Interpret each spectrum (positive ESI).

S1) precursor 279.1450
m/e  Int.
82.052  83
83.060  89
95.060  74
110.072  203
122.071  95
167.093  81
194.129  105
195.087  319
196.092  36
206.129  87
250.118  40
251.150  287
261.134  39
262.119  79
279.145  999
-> Likely formula C13H18N4O3 ([M+H]+, ion C13H19N4O3+). Confidence 0.77. Eluted at 109 s.
Peaks:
- 83.060: C4H7N2+
- 95.060: C5H7N2+
- 110.072: C5H8N3+
- 122.071: C6H8N3+
- 167.093: C7H11N4O+
- 194.129: C10H16N3O+
- 195.087: C8H11N4O2+
- 206.129: C11H16N3O+
- 250.118: C12H16N3O3+
- 251.150: C12H19N4O2+
- 261.134: C13H17N4O2+
- 262.119: C13H16N3O3+
- 279.145: C13H19N4O3+ (precursor)

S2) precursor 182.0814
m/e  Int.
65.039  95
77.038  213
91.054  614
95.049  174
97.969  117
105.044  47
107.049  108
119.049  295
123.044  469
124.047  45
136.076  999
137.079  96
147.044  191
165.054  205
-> Putatively Tyrosine (C9H11NO3, [M+H]+): NC(Cc1ccc(O)cc1)C(=O)O. Eluted at 120 s.
Peaks:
- 65.039: C5H5+
- 77.038: C6H5+ phenyl
- 91.054: C7H7+ benzyl/tropylium
- 95.049: C6H7O+
- 107.049: C7H7O+ hydroxybenzyl
- 119.049: C8H7O+
- 123.044: C7H7O2+
- 136.076: C8H10NO+ tyrosine immonium
- 147.044: C9H7O2+
- 165.054: C9H9O3+

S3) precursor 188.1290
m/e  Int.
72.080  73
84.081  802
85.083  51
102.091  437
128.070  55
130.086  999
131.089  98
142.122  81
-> Likely formula C9H17NO3 ([M+H]+, ion C9H18NO3+). Confidence 0.98. Eluted at 121 s.
Peaks:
- 72.080: C4H10N+
- 84.081: C5H10N+
- 102.091: C5H12NO+
- 128.070: C6H10NO2+
- 130.086: C6H12NO2+
- 142.122: C8H16NO+
Structure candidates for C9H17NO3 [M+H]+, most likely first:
- CCC(NC(C)CC(C)=O)C(=O)O (in silico) 20%
- CC(=O)CC(C)NC(C)(C)C(=O)O 12%
- 3-methyl-2-(3-oxobutylamino)butanoic acid, CC(=O)CCNC(C(=O)O)C(C)C 3%
- none of these 65%

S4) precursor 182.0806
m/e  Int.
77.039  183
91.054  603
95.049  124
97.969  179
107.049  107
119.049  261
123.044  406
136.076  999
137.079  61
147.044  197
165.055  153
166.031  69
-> Tyrosine, C9H11NO3, [M+H]+, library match (level 2). SMILES c1(O)ccc(CC(N)C(=O)O)cc1. Eluted at 124 s.
Peaks:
- 77.039: C6H5+
- 91.054: C7H7+
- 95.049: C6H7O+
- 107.049: C7H7O+
- 119.049: C8H7O+
- 123.044: C7H7O2+
- 136.076: C8H10NO+
- 147.044: C9H7O2+
- 165.055: C9H9O3+

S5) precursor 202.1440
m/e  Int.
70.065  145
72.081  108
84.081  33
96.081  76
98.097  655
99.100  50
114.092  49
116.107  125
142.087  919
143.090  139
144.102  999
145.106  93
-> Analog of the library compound (CCC(C)C(NC(C)CC(C)=O)C(=O)O); mass difference -14.0157, -CH2. So [M+H]+ of C10H19NO3. The link is tentative. Eluted at 129 s.
Peaks:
- 70.065: C4H8N+
- 72.081: C4H10N+
- 84.081: C5H10N+
- 98.097: C6H12N+
- 114.092: C6H12NO+
- 116.107: C6H14NO+
- 142.087: C7H12NO2+
- 144.102: C7H14NO2+

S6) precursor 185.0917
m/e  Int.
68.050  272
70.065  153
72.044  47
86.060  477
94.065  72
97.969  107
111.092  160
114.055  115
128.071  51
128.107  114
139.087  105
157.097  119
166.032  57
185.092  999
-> Likely formula C8H12N2O3 ([M+H]+, ion C8H13N2O3+). Confidence 0.86. Eluted at 130 s.
Peaks:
- 68.050: C4H6N+
- 70.065: C4H8N+
- 72.044: C3H6NO+
- 86.060: C4H8NO+
- 94.065: C6H8N+
- 111.092: C6H11N2+
- 114.055: C5H8NO2+
- 128.071: C6H10NO2+
- 139.087: C7H11N2O+
- 157.097: C7H13N2O2+
- 185.092: C8H13N2O3+ (precursor)
Structure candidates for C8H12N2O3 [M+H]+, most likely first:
- S,R,R-cyclo(Ala, OHPro), CC1N=C(O)C2CC(O)CN2C1=O 47%
- CN1CC(=O)N2CC(O)CC2C1=O 8%
- CC1NC(=O)C2C(O)CCN2C1=O (in silico) 3%
- none of these 42%

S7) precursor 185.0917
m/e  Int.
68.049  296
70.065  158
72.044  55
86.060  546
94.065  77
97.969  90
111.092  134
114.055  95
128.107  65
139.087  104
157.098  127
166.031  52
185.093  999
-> Likely formula C8H12N2O3 ([M+H]+, ion C8H13N2O3+). Confidence 0.87. Eluted at 131 s.
Peaks:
- 68.049: C4H6N+
- 70.065: C4H8N+
- 72.044: C3H6NO+
- 86.060: C4H8NO+
- 94.065: C6H8N+
- 111.092: C6H11N2+
- 114.055: C5H8NO2+
- 139.087: C7H11N2O+
- 157.098: C7H13N2O2+
- 185.093: C8H13N2O3+ (precursor)
Structure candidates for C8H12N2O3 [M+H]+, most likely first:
- S,R,R-cyclo(Ala, OHPro), CC1N=C(O)C2CC(O)CN2C1=O 47%
- CN1CC(=O)N2CC(O)CC2C1=O 8%
- CC1NC(=O)C2C(O)CCN2C1=O (in silico) 3%
- none of these 42%

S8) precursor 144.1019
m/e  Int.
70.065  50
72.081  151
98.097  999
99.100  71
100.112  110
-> Ion formula C7H14NO2+; adduct and structure open. Possibly formed in the source. Confidence 1.00. Eluted at 136 s.
Peaks:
- 70.065: C4H8N+
- 72.081: C4H10N+
- 98.097: C6H12N+
- 100.112: C6H14N+

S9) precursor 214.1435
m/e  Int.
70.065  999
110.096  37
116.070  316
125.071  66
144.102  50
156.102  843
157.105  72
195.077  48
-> Likely formula C11H19NO3 ([M+H]+, ion C11H20NO3+). Confidence 0.97. Eluted at 139 s.
Peaks:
- 70.065: C4H8N+
- 116.070: C5H10NO2+
- 144.102: C7H14NO2+
- 156.102: C8H14NO2+
Structure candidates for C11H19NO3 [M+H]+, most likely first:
- CC(=O)CC(C)(C)N1CCCC1C(=O)O (in silico) 16%
- 2-[2-(2-oxopropyl)pyrrolidin-1-yl]butanoic acid, CCC(C(=O)O)N1CCCC1CC(C)=O 5%
- CCC(CC(C)=O)N1CCCC1C(=O)O (in silico) 3%
- none of these 76%

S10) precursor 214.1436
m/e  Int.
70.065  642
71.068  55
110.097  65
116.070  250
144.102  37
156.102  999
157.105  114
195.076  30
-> Likely formula C11H19NO3 ([M+H]+, ion C11H20NO3+). Confidence 0.97. Eluted at 140 s.
Peaks:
- 70.065: C4H8N+
- 110.097: C7H12N+
- 116.070: C5H10NO2+
- 156.102: C8H14NO2+
Structure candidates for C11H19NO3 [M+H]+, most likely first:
- CC(=O)CC(C)(C)N1CCCC1C(=O)O (in silico) 16%
- 2-[2-(2-oxopropyl)pyrrolidin-1-yl]butanoic acid, CCC(C(=O)O)N1CCCC1CC(C)=O 5%
- CCC(CC(C)=O)N1CCCC1C(=O)O (in silico) 3%
- none of these 76%

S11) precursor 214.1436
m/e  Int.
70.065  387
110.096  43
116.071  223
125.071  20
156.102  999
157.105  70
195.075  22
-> Likely formula C11H19NO3 ([M+H]+, ion C11H20NO3+). Confidence 0.97. Eluted at 142 s.
Peaks:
- 70.065: C4H8N+
- 110.096: C7H12N+
- 116.071: C5H10NO2+
- 156.102: C8H14NO2+
Structure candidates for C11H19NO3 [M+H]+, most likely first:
- CC(=O)CC(C)(C)N1CCCC1C(=O)O (in silico) 16%
- 2-[2-(2-oxopropyl)pyrrolidin-1-yl]butanoic acid, CCC(C(=O)O)N1CCCC1CC(C)=O 5%
- CCC(CC(C)=O)N1CCCC1C(=O)O (in silico) 3%
- none of these 76%

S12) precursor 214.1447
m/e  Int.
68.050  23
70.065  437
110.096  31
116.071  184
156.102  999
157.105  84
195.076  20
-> Likely formula C11H19NO3 ([M+H]+, ion C11H20NO3+). Likely class: Carboxylic acids and derivatives. Confidence 0.97. Eluted at 145 s.
Peaks:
- 70.065: C4H8N+
- 116.071: C5H10NO2+
- 156.102: C8H14NO2+
Structure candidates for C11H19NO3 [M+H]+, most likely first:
- CC(=O)CC(C)(C)N1CCCC1C(=O)O (in silico) 16%
- 2-[2-(2-oxopropyl)pyrrolidin-1-yl]butanoic acid, CCC(C(=O)O)N1CCCC1CC(C)=O 5%
- CCC(CC(C)=O)N1CCCC1C(=O)O (in silico) 3%
- none of these 76%

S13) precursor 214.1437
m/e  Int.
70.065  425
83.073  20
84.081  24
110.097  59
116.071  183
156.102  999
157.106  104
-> Likely formula C11H19NO3 ([M+H]+, ion C11H20NO3+). Confidence 0.97. Eluted at 147 s.
Peaks:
- 70.065: C4H8N+
- 110.097: C7H12N+
- 116.071: C5H10NO2+
- 156.102: C8H14NO2+
Structure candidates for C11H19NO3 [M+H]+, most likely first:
- CC(=O)CC(C)(C)N1CCCC1C(=O)O (in silico) 16%
- 2-[2-(2-oxopropyl)pyrrolidin-1-yl]butanoic acid, CCC(C(=O)O)N1CCCC1CC(C)=O 5%
- CCC(CC(C)=O)N1CCCC1C(=O)O (in silico) 3%
- none of these 76%

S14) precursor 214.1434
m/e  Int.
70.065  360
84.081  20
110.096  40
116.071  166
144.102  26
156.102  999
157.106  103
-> Likely formula C11H19NO3 ([M+H]+, ion C11H20NO3+). Likely class: Carboxylic acids and derivatives. Confidence 0.97. Eluted at 149 s.
Peaks:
- 70.065: C4H8N+
- 116.071: C5H10NO2+
- 156.102: C8H14NO2+
Structure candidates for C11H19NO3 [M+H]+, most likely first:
- CC(=O)CC(C)(C)N1CCCC1C(=O)O (in silico) 16%
- 2-[2-(2-oxopropyl)pyrrolidin-1-yl]butanoic acid, CCC(C(=O)O)N1CCCC1CC(C)=O 5%
- CCC(CC(C)=O)N1CCCC1C(=O)O (in silico) 3%
- none of these 76%

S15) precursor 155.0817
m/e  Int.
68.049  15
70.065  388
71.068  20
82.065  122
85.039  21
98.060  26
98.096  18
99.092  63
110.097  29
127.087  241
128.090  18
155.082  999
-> Cyclo-prolylglycine, O=C1NCC(=O)N2CCCC12 or a close isomer (C7H10N2O2, [M+H]+). Confidence 0.91. Eluted at 151 s.
Peaks:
- 70.065: C4H8N+
- 82.065: C5H8N+
- 85.039: C3H5N2O+
- 98.060: C5H8NO+
- 99.092: C5H11N2+
- 127.087: C6H11N2O+
- 155.082: C7H11N2O2+ (precursor)
Structure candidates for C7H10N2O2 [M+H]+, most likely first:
- Cyclo-prolylglycine, O=C1NCC(=O)N2CCCC12 91%
- none of these 9%

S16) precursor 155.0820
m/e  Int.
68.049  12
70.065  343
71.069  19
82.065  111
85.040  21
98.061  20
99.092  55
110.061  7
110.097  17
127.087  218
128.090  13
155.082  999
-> Cyclo-prolylglycine, O=C1NCC(=O)N2CCCC12 or a close isomer (C7H10N2O2, [M+H]+). Confidence 0.91. Eluted at 153 s.
Peaks:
- 70.065: C4H8N+
- 82.065: C5H8N+
- 85.040: C3H5N2O+
- 98.061: C5H8NO+
- 99.092: C5H11N2+
- 127.087: C6H11N2O+
- 155.082: C7H11N2O2+ (precursor)
Structure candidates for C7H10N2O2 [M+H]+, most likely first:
- Cyclo-prolylglycine, O=C1NCC(=O)N2CCCC12 91%
- none of these 9%

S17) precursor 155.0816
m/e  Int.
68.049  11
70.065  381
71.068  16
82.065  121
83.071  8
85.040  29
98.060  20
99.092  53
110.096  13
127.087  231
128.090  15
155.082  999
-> Cyclo-prolylglycine, O=C1NCC(=O)N2CCCC12 or a close isomer (C7H10N2O2, [M+H]+). Confidence 0.91. Eluted at 154 s.
Peaks:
- 70.065: C4H8N+
- 82.065: C5H8N+
- 85.040: C3H5N2O+
- 98.060: C5H8NO+
- 99.092: C5H11N2+
- 127.087: C6H11N2O+
- 155.082: C7H11N2O2+ (precursor)
Structure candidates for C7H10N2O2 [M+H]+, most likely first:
- Cyclo-prolylglycine, O=C1NCC(=O)N2CCCC12 91%
- none of these 9%

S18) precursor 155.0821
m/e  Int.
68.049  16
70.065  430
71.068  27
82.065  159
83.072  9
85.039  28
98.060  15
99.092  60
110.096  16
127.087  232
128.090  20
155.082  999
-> Cyclo-prolylglycine, O=C1NCC(=O)N2CCCC12 or a close isomer (C7H10N2O2, [M+H]+). Confidence 0.91. Eluted at 158 s.
Peaks:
- 70.065: C4H8N+
- 82.065: C5H8N+
- 85.039: C3H5N2O+
- 99.092: C5H11N2+
- 127.087: C6H11N2O+
- 155.082: C7H11N2O2+ (precursor)
Structure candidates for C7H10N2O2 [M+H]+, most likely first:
- Cyclo-prolylglycine, O=C1NCC(=O)N2CCCC12 91%
- none of these 9%

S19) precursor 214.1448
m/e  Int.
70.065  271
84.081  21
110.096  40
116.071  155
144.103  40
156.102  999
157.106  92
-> Likely formula C11H19NO3 ([M+H]+, ion C11H20NO3+). Confidence 0.97. Eluted at 158 s.
Peaks:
- 70.065: C4H8N+
- 110.096: C7H12N+
- 116.071: C5H10NO2+
- 144.103: C7H14NO2+
- 156.102: C8H14NO2+
Structure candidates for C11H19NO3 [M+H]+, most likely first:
- CC(=O)CC(C)(C)N1CCCC1C(=O)O (in silico) 16%
- 2-[2-(2-oxopropyl)pyrrolidin-1-yl]butanoic acid, CCC(C(=O)O)N1CCCC1CC(C)=O 5%
- CCC(CC(C)=O)N1CCCC1C(=O)O (in silico) 3%
- none of these 76%

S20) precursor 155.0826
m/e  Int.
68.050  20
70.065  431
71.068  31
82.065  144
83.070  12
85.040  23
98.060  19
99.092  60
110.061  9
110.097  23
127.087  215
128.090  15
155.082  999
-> Cyclo-prolylglycine, O=C1NCC(=O)N2CCCC12 or a close isomer (C7H10N2O2, [M+H]+). Confidence 0.92. Eluted at 159 s.
Peaks:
- 68.050: C4H6N+
- 70.065: C4H8N+
- 82.065: C5H8N+
- 85.040: C3H5N2O+
- 98.060: C5H8NO+
- 99.092: C5H11N2+
- 127.087: C6H11N2O+
- 155.082: C7H11N2O2+ (precursor)
Structure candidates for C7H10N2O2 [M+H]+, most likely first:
- Cyclo-prolylglycine, O=C1NCC(=O)N2CCCC12 92%
- none of these 8%

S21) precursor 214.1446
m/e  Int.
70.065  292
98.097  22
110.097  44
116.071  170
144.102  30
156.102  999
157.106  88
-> Likely formula C11H19NO3 ([M+H]+, ion C11H20NO3+). Likely class: Carboxylic acids and derivatives. Confidence 0.97. Eluted at 160 s.
Peaks:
- 70.065: C4H8N+
- 110.097: C7H12N+
- 116.071: C5H10NO2+
- 156.102: C8H14NO2+
Structure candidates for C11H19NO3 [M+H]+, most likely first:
- CC(=O)CC(C)(C)N1CCCC1C(=O)O (in silico) 16%
- 2-[2-(2-oxopropyl)pyrrolidin-1-yl]butanoic acid, CCC(C(=O)O)N1CCCC1CC(C)=O 5%
- CCC(CC(C)=O)N1CCCC1C(=O)O (in silico) 3%
- none of these 76%

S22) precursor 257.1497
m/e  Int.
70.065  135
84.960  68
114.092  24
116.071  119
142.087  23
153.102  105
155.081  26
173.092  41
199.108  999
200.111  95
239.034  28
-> Likely formula C12H20N2O4 ([M+H]+, ion C12H21N2O4+). Confidence 0.97. Eluted at 161 s.
Peaks:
- 70.065: C4H8N+
- 116.071: C5H10NO2+
- 153.102: C8H13N2O+
- 173.092: C7H13N2O3+
- 199.108: C9H15N2O3+
Structure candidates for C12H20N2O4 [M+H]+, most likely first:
- CC(=O)CC(C)NCC(=O)N1CCCC1C(=O)O (in silico) 21%
- none of these 79%

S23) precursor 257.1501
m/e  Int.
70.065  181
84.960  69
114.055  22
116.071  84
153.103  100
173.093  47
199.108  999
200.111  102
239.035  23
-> Likely formula C12H20N2O4 ([M+H]+, ion C12H21N2O4+). Likely class: Carboxylic acids and derivatives. Confidence 0.97. Eluted at 162 s.
Peaks:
- 70.065: C4H8N+
- 116.071: C5H10NO2+
- 153.103: C8H13N2O+
- 173.093: C7H13N2O3+
- 199.108: C9H15N2O3+
Structure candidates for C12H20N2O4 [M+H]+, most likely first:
- CC(=O)CC(C)NCC(=O)N1CCCC1C(=O)O (in silico) 21%
- none of these 79%

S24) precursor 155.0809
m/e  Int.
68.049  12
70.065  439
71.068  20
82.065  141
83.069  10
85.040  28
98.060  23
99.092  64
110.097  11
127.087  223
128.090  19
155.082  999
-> Cyclo-prolylglycine, O=C1NCC(=O)N2CCCC12 or a close isomer (C7H10N2O2, [M+H]+). Confidence 0.91. Eluted at 163 s.
Peaks:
- 70.065: C4H8N+
- 82.065: C5H8N+
- 85.040: C3H5N2O+
- 98.060: C5H8NO+
- 99.092: C5H11N2+
- 127.087: C6H11N2O+
- 155.082: C7H11N2O2+ (precursor)
Structure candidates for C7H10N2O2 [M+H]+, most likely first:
- Cyclo-prolylglycine, O=C1NCC(=O)N2CCCC12 91%
- none of these 9%

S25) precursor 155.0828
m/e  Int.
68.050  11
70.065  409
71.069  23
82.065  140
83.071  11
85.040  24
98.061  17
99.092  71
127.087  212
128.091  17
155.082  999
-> Cyclo-prolylglycine, O=C1NCC(=O)N2CCCC12 or a close isomer (C7H10N2O2, [M+H]+). Likely class: Carboxylic acids and derivatives. Confidence 0.92. Eluted at 165 s.
Peaks:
- 70.065: C4H8N+
- 82.065: C5H8N+
- 85.040: C3H5N2O+
- 98.061: C5H8NO+
- 99.092: C5H11N2+
- 127.087: C6H11N2O+
- 155.082: C7H11N2O2+ (precursor)
Structure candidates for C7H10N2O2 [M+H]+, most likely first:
- Cyclo-prolylglycine, O=C1NCC(=O)N2CCCC12 92%
- none of these 8%

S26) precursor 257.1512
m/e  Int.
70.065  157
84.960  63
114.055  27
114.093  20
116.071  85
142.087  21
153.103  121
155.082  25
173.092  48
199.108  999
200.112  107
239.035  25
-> Likely formula C12H20N2O4 ([M+H]+, ion C12H21N2O4+). Confidence 0.97. Eluted at 166 s.
Peaks:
- 70.065: C4H8N+
- 116.071: C5H10NO2+
- 153.103: C8H13N2O+
- 173.092: C7H13N2O3+
- 199.108: C9H15N2O3+
Structure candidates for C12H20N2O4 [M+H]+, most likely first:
- CC(=O)CC(C)NCC(=O)N1CCCC1C(=O)O (in silico) 21%
- none of these 79%

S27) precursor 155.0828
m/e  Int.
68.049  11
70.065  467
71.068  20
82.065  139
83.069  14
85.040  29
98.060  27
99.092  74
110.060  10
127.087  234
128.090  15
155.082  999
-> Cyclo-prolylglycine, O=C1NCC(=O)N2CCCC12 or a close isomer (C7H10N2O2, [M+H]+). Confidence 0.92. Eluted at 167 s.
Peaks:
- 70.065: C4H8N+
- 82.065: C5H8N+
- 85.040: C3H5N2O+
- 98.060: C5H8NO+
- 99.092: C5H11N2+
- 127.087: C6H11N2O+
- 155.082: C7H11N2O2+ (precursor)
Structure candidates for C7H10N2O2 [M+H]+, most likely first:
- Cyclo-prolylglycine, O=C1NCC(=O)N2CCCC12 92%
- none of these 8%

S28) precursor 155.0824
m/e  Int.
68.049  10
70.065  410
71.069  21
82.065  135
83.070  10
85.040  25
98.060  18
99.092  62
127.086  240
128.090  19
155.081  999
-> Cyclo-prolylglycine, O=C1NCC(=O)N2CCCC12 or a close isomer (C7H10N2O2, [M+H]+). Likely class: Carboxylic acids and derivatives. Confidence 0.92. Eluted at 168 s.
Peaks:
- 70.065: C4H8N+
- 82.065: C5H8N+
- 85.040: C3H5N2O+
- 98.060: C5H8NO+
- 99.092: C5H11N2+
- 127.086: C6H11N2O+
- 155.081: C7H11N2O2+ (precursor)
Structure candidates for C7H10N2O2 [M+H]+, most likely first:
- Cyclo-prolylglycine, O=C1NCC(=O)N2CCCC12 92%
- none of these 8%

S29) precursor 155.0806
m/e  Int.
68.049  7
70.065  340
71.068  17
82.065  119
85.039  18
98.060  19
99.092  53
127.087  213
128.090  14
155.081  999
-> Cyclo-prolylglycine, O=C1NCC(=O)N2CCCC12 or a close isomer (C7H10N2O2, [M+H]+). Confidence 0.91. Eluted at 170 s.
Peaks:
- 70.065: C4H8N+
- 82.065: C5H8N+
- 85.039: C3H5N2O+
- 98.060: C5H8NO+
- 99.092: C5H11N2+
- 127.087: C6H11N2O+
- 155.081: C7H11N2O2+ (precursor)
Structure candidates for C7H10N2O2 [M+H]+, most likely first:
- Cyclo-prolylglycine, O=C1NCC(=O)N2CCCC12 91%
- none of these 9%

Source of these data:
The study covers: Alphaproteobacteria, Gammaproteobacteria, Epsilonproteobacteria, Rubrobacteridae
Instrument: maXis
Material: bacterial cells
Method: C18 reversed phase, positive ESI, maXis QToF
Extract: acetone extract of biomass
Dataset: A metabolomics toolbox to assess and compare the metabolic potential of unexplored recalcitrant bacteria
